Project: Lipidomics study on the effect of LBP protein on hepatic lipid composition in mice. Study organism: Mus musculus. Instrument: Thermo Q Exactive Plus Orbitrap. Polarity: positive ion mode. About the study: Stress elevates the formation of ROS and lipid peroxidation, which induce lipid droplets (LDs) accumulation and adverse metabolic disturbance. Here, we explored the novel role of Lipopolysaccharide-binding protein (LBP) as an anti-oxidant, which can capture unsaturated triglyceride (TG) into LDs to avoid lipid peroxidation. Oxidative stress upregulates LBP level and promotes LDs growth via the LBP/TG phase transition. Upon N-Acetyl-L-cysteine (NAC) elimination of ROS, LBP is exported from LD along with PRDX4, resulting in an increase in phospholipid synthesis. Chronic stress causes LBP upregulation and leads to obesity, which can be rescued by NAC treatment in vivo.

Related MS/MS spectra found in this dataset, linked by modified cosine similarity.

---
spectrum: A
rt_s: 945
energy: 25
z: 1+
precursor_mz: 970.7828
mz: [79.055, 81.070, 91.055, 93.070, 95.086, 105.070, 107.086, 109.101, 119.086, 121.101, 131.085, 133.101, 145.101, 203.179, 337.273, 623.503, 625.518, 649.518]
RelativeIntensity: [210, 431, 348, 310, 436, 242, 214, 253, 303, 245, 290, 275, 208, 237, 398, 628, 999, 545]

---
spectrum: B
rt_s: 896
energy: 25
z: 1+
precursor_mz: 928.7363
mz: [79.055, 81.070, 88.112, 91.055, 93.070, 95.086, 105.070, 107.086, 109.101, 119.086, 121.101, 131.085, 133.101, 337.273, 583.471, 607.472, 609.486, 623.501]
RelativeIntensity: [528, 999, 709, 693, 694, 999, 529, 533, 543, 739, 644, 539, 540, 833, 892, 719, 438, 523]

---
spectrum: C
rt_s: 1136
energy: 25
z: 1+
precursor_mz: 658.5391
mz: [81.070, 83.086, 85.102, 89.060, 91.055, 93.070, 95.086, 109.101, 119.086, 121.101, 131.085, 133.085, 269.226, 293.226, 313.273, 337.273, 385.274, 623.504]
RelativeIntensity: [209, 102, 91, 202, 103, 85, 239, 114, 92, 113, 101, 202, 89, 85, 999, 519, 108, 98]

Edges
B to A: +42.047, +C3H6
C to A: +312.244, +C22H32O

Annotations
A: C63H104NO6+; most likely C63H100O6 as [M+NH4]+. No structure assigned.
B: The ion is C60H98NO6+.
C: C41H72NO5+; most likely C41H68O5 as [M+NH4]+. No structure assigned.
